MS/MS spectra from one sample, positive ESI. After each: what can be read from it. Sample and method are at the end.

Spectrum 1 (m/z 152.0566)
Masse 103.9955 Int. 6 / Masse 109.0506 Int. 10 C4H5N4+ / Masse 110.0348 Int. 129 C4H4N3O+ / Masse 128.0452 Int. 79 / Masse 130.0364 Int. 7 / Masse 134.0455 Int. 9 C5H4N5+ /
Masse 135.0300 Int. 179 C5H3N4O+ / Masse 152.0565 Int. 999 precursor
Level 2: guanine | C5H5N5O | [M+H]+ | Nc1nc(=O)c2[nH]cnc2[nH]1. Energy setting: 27.5.

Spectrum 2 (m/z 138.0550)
Masse 92.0493 Int. 15 C6H6N+ / Masse 94.0650 Int. 132 C6H8N+ / Masse 96.0443 Int. 19 C5H6NO+ / Masse 110.0600 Int. 109 C6H8NO+ / Masse 138.0548 Int. 999 precursor
Ion formula C7H8NO2+; adduct and structure open. (p = 1.00). Energy setting: 27.5.

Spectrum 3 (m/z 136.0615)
Masse 50.0740 Int. 5 / Masse 56.9650 Int. 16 / Masse 94.0398 Int. 11 C4H4N3+ / Masse 119.0350 Int. 62 C5H3N4+ / Masse 136.0616 Int. 999 precursor
Ion formula C5H6N5+; adduct and structure open. (p = 1.00). Energy setting: 27.5.

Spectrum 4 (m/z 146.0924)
Masse 60.0558 Int. 245 / Masse 69.0335 Int. 57 C4H5O+ / Masse 83.0601 Int. 39 C4H7N2+ / Masse 84.0442 Int. 34 / Masse 86.0599 Int. 737 C4H8NO+ / Masse 87.0440 Int. 999 C4H7O2+ /
Masse 104.0705 Int. 163 C4H10NO2+ / Masse 111.0552 Int. 130 C5H7N2O+ / Masse 128.0816 Int. 130 C5H10N3O+ / Masse 146.0922 Int. 893 precursor
Neutral formula C5H11N3O2 ([M+H]+); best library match 4-guanidinobutanoic acid, SMILES N=C(N)NCCCC(=O)O. Energy setting: 27.5.

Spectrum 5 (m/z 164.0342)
Masse 53.0388 Int. 34 / Masse 65.0386 Int. 127 C5H5+ / Masse 80.0493 Int. 999 C5H6N+ / Masse 100.0239 Int. 50 / Masse 108.0440 Int. 58 C6H6NO+ / Masse 118.0347 Int. 47 /
Masse 119.0187 Int. 58 / Masse 136.0392 Int. 200 C7H6NO2+ / Masse 164.0339 Int. 367 precursor
Ion formula C8H6NO3+; adduct and structure open. (p = 1.00). Energy setting: 27.5.

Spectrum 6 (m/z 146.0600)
Masse 91.0540 Int. 200 C7H7+ / Masse 117.0569 Int. 52 / Masse 118.0649 Int. 999 C8H8N+ / Masse 128.0491 Int. 44 C9H6N+ / Masse 146.0600 Int. 414 precursor
Ion formula C9H8NO+; adduct and structure open. (p = 1.00). Energy setting: 27.5.

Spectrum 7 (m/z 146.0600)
Masse 91.0540 Int. 188 C7H7+ / Masse 117.0571 Int. 42 / Masse 118.0649 Int. 999 C8H8N+ / Masse 128.0493 Int. 105 C9H6N+ / Masse 146.0600 Int. 560 precursor
Ion formula C9H8NO+; adduct and structure open. (p = 1.00). Energy setting: 27.5.

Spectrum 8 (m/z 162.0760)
Masse 55.0546 Int. 43 / Masse 56.0498 Int. 203 C3H6N+ / Masse 69.0335 Int. 48 / Masse 73.0646 Int. 36 / Masse 84.0443 Int. 999 C4H6NO+ / Masse 84.0807 Int. 34 /
Masse 85.0283 Int. 51 C4H5O2+ / Masse 98.0599 Int. 56 C5H8NO+ / Masse 99.0440 Int. 33 C5H7O2+ / Masse 102.0912 Int. 61 / Masse 116.0704 Int. 289 C5H10NO2+ / Masse 130.0497 Int. 115 C5H8NO3+ /
Masse 145.0494 Int. 43 C6H9O4+ / Masse 162.0759 Int. 38 precursor
Level 2: Glutamic acid gamma methyl ester | C6H11NO4 | [M+H]+ | C(CC(N)C(=O)O)C(=O)OC. Energy setting: 27.5.

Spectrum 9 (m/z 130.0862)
Masse 56.0498 Int. 35 / Masse 69.0334 Int. 87 C4H5O+ / Masse 70.0651 Int. 407 C4H8N+ / Masse 84.0443 Int. 413 C4H6NO+ / Masse 84.0807 Int. 999 C5H10N+ / Masse 112.0755 Int. 316 C6H10NO+ /
Masse 112.0867 Int. 57 / Masse 130.0861 Int. 346 precursor
C6H12NO2+; most likely C6H11NO2 as [M+H]+. No structure assigned. (p = 0.84). Energy setting: 27.5.
Ranked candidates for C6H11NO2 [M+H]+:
- 3-iminohexanoic acid, CCCC(=N)CC(=O)O 6%
- 5-iminohexanoic acid, CC(=N)CCCC(=O)O 4%
- O=C(O)CC1CCCN1 4%
- other 86%

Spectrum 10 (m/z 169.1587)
Masse 55.0545 Int. 195 C4H7+ / Masse 56.9650 Int. 433 / Masse 65.0386 Int. 177 C5H5+ / Masse 67.0543 Int. 543 C5H7+ / Masse 69.0699 Int. 158 C5H9+ / Masse 79.0539 Int. 129 C6H7+ /
Masse 81.0698 Int. 612 C6H9+ / Masse 85.0646 Int. 300 C5H9O+ / Masse 95.0853 Int. 999 C7H11+ / Masse 109.1012 Int. 343 C8H13+ / Masse 111.0442 Int. 298 / Masse 126.0310 Int. 123 /
Masse 141.0543 Int. 332 / Masse 152.0339 Int. 345
C11H21O+; most likely C11H20O as [M+H]+. No structure assigned. (p = 0.97). Energy setting: 27.5.

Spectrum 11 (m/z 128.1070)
Masse 55.0545 Int. 50 C4H7+ / Masse 56.9650 Int. 62 / Masse 60.0446 Int. 313 C2H6NO+ / Masse 69.0699 Int. 875 C5H9+ / Masse 72.0443 Int. 343 C3H6NO+ / Masse 82.0650 Int. 284 C5H8N+ /
Masse 83.0490 Int. 64 C5H7O+ / Masse 84.0443 Int. 251 C4H6NO+ / Masse 86.0963 Int. 999 C5H12N+ / Masse 93.0204 Int. 99 / Masse 100.0757 Int. 71 C5H10NO+ / Masse 110.0315 Int. 57 /
Masse 110.0599 Int. 128 / Masse 128.1068 Int. 433 precursor
Ion formula C7H14NO+; adduct and structure open. (p = 1.00). Energy setting: 27.5.
Ranked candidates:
- 3-Amino-5-methylhexanoic acid, CC(C)CC(N)CC(=O)O as [M+H-H2O]+ 24%
- 4-butylazetidin-2-one, CCCCC1CC(=O)N1 as [M+H]+ 5%
- 3-Amino-4-methylhexanoic acid, CCC(C)C(N)CC(=O)O as [M+H-H2O]+ 4%
- 4-(2-methylpropyl)azetidin-2-one, CC(C)CC1CC(=O)N1 as [M+H]+ 3%
- other 64%

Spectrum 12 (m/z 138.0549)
Masse 56.9650 Int. 52 / Masse 78.0336 Int. 10 C5H4N+ / Masse 79.0414 Int. 13 C5H5N+• / Masse 96.0442 Int. 127 C5H6NO+ / Masse 108.0442 Int. 34 C6H6NO+ / Masse 110.0601 Int. 8 C6H8NO+ /
Masse 124.0388 Int. 26 C6H6NO2+ / Masse 138.0547 Int. 999 precursor
Ion formula C7H8NO2+; adduct and structure open. (p = 1.00). Energy setting: 27.5.

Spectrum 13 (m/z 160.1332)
Masse 55.0545 Int. 26 C4H7+ / Masse 58.0653 Int. 266 C3H8N+ / Masse 59.0493 Int. 66 C3H7O+ / Masse 59.0731 Int. 212 / Masse 60.0810 Int. 569 C3H10N+ / Masse 73.0645 Int. 18 /
Masse 160.1330 Int. 999 precursor
Ion formula C8H18NO2+; adduct and structure open. (p = 1.00). Energy setting: 27.5.

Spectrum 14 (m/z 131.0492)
Masse 56.9650 Int. 62 / Masse 85.0474 Int. 31 / Masse 86.0963 Int. 68 / Masse 95.0491 Int. 59 / Masse 103.0541 Int. 999 C8H7+
Ion formula C9H7O+; adduct and structure open. (p = 1.00). Energy setting: 27.5.
Ranked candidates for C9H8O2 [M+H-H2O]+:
- Cinnamic acid, O=C(O)C=Cc1ccccc1 30%
- other 70%

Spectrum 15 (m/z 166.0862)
Masse 93.0696 Int. 32 C7H9+ / Masse 103.0541 Int. 148 C8H7+ / Masse 120.0806 Int. 999 C8H10N+
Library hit: Phenylalanine; C9H11NO2; [M+H]+; NC(Cc1ccccc1)C(=O)O. Energy setting: 27.5.

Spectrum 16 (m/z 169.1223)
Masse 56.9651 Int. 332 / Masse 65.0387 Int. 264 C5H5+ / Masse 67.0543 Int. 736 C5H7+ / Masse 69.0698 Int. 301 C5H9+ / Masse 81.0697 Int. 641 C6H9+ / Masse 85.0646 Int. 529 C5H9O+ /
Masse 95.0853 Int. 980 C7H11+ / Masse 109.1011 Int. 999 C8H13+ / Masse 111.0439 Int. 375 C6H7O2+ / Masse 111.0803 Int. 788 C7H11O+ / Masse 127.1113 Int. 524 C8H15O+ / Masse 141.0545 Int. 475 /
Masse 152.0339 Int. 411 / Masse 169.1218 Int. 290 precursor
Ion formula C10H17O2+; adduct and structure open. (p = 1.00). Energy setting: 27.5.

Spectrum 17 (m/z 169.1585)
Masse 55.0545 Int. 146 C4H7+ / Masse 56.9650 Int. 237 / Masse 65.0386 Int. 122 C5H5+ / Masse 67.0543 Int. 509 C5H7+ / Masse 69.0699 Int. 120 C5H9+ / Masse 81.0697 Int. 499 C6H9+ /
Masse 85.0647 Int. 270 C5H9O+ / Masse 95.0853 Int. 999 C7H11+ / Masse 109.0286 Int. 115 / Masse 109.1010 Int. 264 C8H13+ / Masse 111.0441 Int. 166 / Masse 141.0545 Int. 166 /
Masse 152.0338 Int. 166 / Masse 161.0119 Int. 242
C11H21O+; most likely C11H20O as [M+H]+. No structure assigned. (p = 0.97). Energy setting: 27.5.

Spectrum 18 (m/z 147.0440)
Masse 65.0386 Int. 72 C5H5+ / Masse 91.0540 Int. 868 C7H7+ / Masse 119.0489 Int. 999 C8H7O+ / Masse 147.0438 Int. 664 precursor
Ion formula C9H7O2+; adduct and structure open. (p = 1.00). Energy setting: 27.5.

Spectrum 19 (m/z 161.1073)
Masse 117.0696 Int. 65 C9H9+ / Masse 143.0727 Int. 36 / Masse 144.0806 Int. 999 C10H10N+
C10H13N2+; most likely C10H12N2 as [M+H]+. No structure assigned. Likely class: Indoles and derivatives. (p = 0.97). Energy setting: 27.5.
Ranked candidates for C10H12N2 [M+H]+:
- Tryptamine, NCCc1c[nH]c2ccccc12 20%
- other 80%

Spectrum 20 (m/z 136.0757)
Masse 56.9650 Int. 41 / Masse 91.0540 Int. 999 C7H7+ / Masse 136.0755 Int. 161 precursor
Ion formula C8H10NO+; adduct and structure open. Likely class: Benzene and substituted derivatives. (p = 1.00). Energy setting: 27.5.

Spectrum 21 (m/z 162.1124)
Masse 55.0545 Int. 248 C4H7+ / Masse 60.0809 Int. 293 C3H10N+ / Masse 70.0651 Int. 265 C4H8N+ / Masse 73.0647 Int. 173 C4H9O+ / Masse 84.0443 Int. 181 C4H6NO+ / Masse 84.0806 Int. 180 C5H10N+ /
Masse 85.0283 Int. 206 C4H5O2+ / Masse 87.0439 Int. 100 C4H7O2+ / Masse 90.0548 Int. 127 C3H8NO2+ / Masse 98.0599 Int. 50 C5H8NO+ / Masse 102.0911 Int. 507 C5H12NO+ / Masse 103.0388 Int. 378 C4H7O3+ /
Masse 116.0705 Int. 67 C5H10NO2+ / Masse 162.1122 Int. 999 precursor
Ion formula C7H16NO3+; adduct and structure open. (p = 1.00). Energy setting: 27.5.

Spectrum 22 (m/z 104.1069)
Masse 58.0653 Int. 16 C3H8N+ dimethyliminium / Masse 60.0809 Int. 177 C3H10N+ protonated trimethylamine / Masse 104.1068 Int. 999 precursor
[M]+ of C5H14NO: Choline, C[N+](C)(C)CCO. (p = 0.93). Energy setting: 27.5.
Ranked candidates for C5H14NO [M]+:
- Choline, C[N+](C)(C)CCO 93%
- other 7%

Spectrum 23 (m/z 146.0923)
Masse 60.0558 Int. 271 / Masse 69.0335 Int. 89 C4H5O+ / Masse 86.0599 Int. 789 C4H8NO+ / Masse 87.0440 Int. 999 C4H7O2+ / Masse 100.1118 Int. 214 / Masse 104.0704 Int. 180 C4H10NO2+ /
Masse 111.0552 Int. 145 C5H7N2O+ / Masse 128.0813 Int. 116 C5H10N3O+ / Masse 146.0922 Int. 927 precursor
C5H12N3O2+; most likely C5H11N3O2 as [M+H]+. No structure assigned. Likely class: Carboxylic acids and derivatives. (p = 1.00). Energy setting: 27.5.
Ranked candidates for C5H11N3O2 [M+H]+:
- 4-guanidinobutanoic acid, NC(N)=NCCCC(=O)O 30%
- 4-(hydrazinylmethylideneamino)butanoic acid, NN=CNCCCC(=O)O 18%
- other 52%

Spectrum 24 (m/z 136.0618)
Masse 91.0541 Int. 35 / Masse 94.0398 Int. 18 C4H4N3+ / Masse 119.0351 Int. 55 C5H3N4+ / Masse 119.0482 Int. 10 / Masse 136.0617 Int. 999 precursor
Ion formula C5H6N5+; adduct and structure open. (p = 1.00). Energy setting: 27.5.

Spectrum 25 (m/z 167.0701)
Masse 66.8809 Int. 20 / Masse 67.0180 Int. 235 C4H3O+ / Masse 91.0542 Int. 121 C7H7+ / Masse 93.0696 Int. 470 C7H9+ / Masse 95.0491 Int. 130 C6H7O+ / Masse 121.0643 Int. 119 C8H9O+ /
Masse 139.0753 Int. 155 C8H11O2+ / Masse 149.0595 Int. 258 C9H9O2+ / Masse 167.0700 Int. 999 precursor
Ion formula C9H11O3+; adduct and structure open. (p = 1.00). Energy setting: 27.5.

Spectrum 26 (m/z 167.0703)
Masse 73.0283 Int. 62 C3H5O2+ / Masse 111.0439 Int. 41 C6H7O2+ / Masse 119.0490 Int. 39 / Masse 121.0282 Int. 999 C7H5O2+ / Masse 121.0646 Int. 49 C8H9O+ / Masse 123.0438 Int. 51 C7H7O2+ /
Masse 139.0266 Int. 50 / Masse 144.0321 Int. 46 / Masse 149.0234 Int. 38 / Masse 149.0596 Int. 158 C9H9O2+ / Masse 167.0700 Int. 179 precursor
Ion formula C9H11O3+; adduct and structure open. (p = 1.00). Energy setting: 27.5.

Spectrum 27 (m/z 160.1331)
Masse 58.0654 Int. 50 C3H8N+ / Masse 59.0494 Int. 206 C3H7O+ / Masse 69.0699 Int. 73 C5H9+ / Masse 85.0885 Int. 51 / Masse 86.0598 Int. 54 C4H8NO+ / Masse 101.0596 Int. 447 C5H9O2+ /
Masse 114.1276 Int. 999 C7H16N+ / Masse 119.0188 Int. 44 / Masse 160.1331 Int. 285 precursor
Ion formula C8H18NO2+; adduct and structure open. (p = 1.00). Energy setting: 27.5.

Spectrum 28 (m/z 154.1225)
Masse 55.0179 Int. 57 C3H3O+ / Masse 56.9648 Int. 160 / Masse 69.0334 Int. 57 C4H5O+ / Masse 69.0699 Int. 999 C5H9+ / Masse 70.0649 Int. 152 C4H8N+ / Masse 71.9402 Int. 157 /
Masse 72.9369 Int. 57 / Masse 84.0808 Int. 81 C5H10N+ / Masse 86.0962 Int. 292 C5H12N+ / Masse 98.0597 Int. 144 C5H8NO+ / Masse 99.0057 Int. 50 / Masse 131.9740 Int. 56 /
Masse 136.0754 Int. 141 / Masse 154.1222 Int. 50 precursor
Ion formula C9H16NO+; adduct and structure open. (p = 1.00). Energy setting: 27.5.

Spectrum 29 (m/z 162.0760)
Masse 55.0545 Int. 64 / Masse 56.0498 Int. 193 C3H6N+ / Masse 69.0335 Int. 48 / Masse 70.0651 Int. 63 / Masse 84.0443 Int. 999 C4H6NO+ / Masse 84.0806 Int. 33 /
Masse 85.0283 Int. 74 C4H5O2+ / Masse 98.0598 Int. 61 C5H8NO+ / Masse 99.0443 Int. 36 C5H7O2+ / Masse 102.0911 Int. 81 / Masse 116.0704 Int. 334 C5H10NO2+ / Masse 130.0498 Int. 129 C5H8NO3+ /
Masse 145.0492 Int. 47 C6H9O4+ / Masse 162.0761 Int. 35 precursor
C6H11NO4, [M+H]+: Glutamic acid gamma methyl ester or an isomer (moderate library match). COC(=O)CCC(N)C(=O)O. Energy setting: 27.5.

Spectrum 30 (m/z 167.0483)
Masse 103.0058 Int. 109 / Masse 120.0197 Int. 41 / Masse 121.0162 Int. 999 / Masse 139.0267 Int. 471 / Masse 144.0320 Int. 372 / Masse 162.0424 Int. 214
No annotation. Energy setting: 27.5.

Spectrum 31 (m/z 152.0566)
Masse 109.0507 Int. 29 C4H5N4+ / Masse 110.0349 Int. 105 C4H4N3O+ / Masse 128.0453 Int. 77 / Masse 134.0459 Int. 8 C5H4N5+ / Masse 135.0298 Int. 158 C5H3N4O+ / Masse 152.0565 Int. 999 precursor
[M+H]+ of guanine (C5H5N5O); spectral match. c1(=O)nc(N)[nH]c2nc[nH]c12. Energy setting: 27.5.

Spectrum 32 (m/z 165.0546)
Masse 53.0388 Int. 55 C4H5+ / Masse 57.0337 Int. 58 C3H5O+ / Masse 69.0335 Int. 123 C4H5O+ / Masse 74.0235 Int. 77 / Masse 91.0542 Int. 164 C7H7+ / Masse 95.0490 Int. 736 C6H7O+ /
Masse 119.0188 Int. 856 / Masse 119.0489 Int. 257 C8H7O+ / Masse 123.0439 Int. 999 C7H7O2+ / Masse 137.0294 Int. 511 / Masse 142.0349 Int. 305 / Masse 147.0443 Int. 123 C9H7O2+ /
Masse 160.0456 Int. 152 / Masse 165.0534 Int. 58 precursor
Ion formula C9H9O3+; adduct and structure open. (p = 1.00). Energy setting: 27.5.

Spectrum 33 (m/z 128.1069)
Masse 55.0181 Int. 554 C3H3O+ / Masse 57.0701 Int. 312 C4H9+ / Masse 72.0443 Int. 999 C3H6NO+ / Masse 74.0962 Int. 66 C4H12N+ / Masse 82.0650 Int. 122 C5H8N+ / Masse 84.0444 Int. 50 C4H6NO+ /
Masse 110.0598 Int. 42 / Masse 128.1067 Int. 794 precursor
C7H14NO+; most likely C7H13NO as [M+H]+. No structure assigned. Likely class: Carboxylic acids and derivatives. (p = 0.94). Energy setting: 27.5.

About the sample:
Study organism: Triticum aestivum
Acquired on: Q Exactive
Data set: Reference metabolome of Triticum aestivum, several tissues, redundant spectra removed
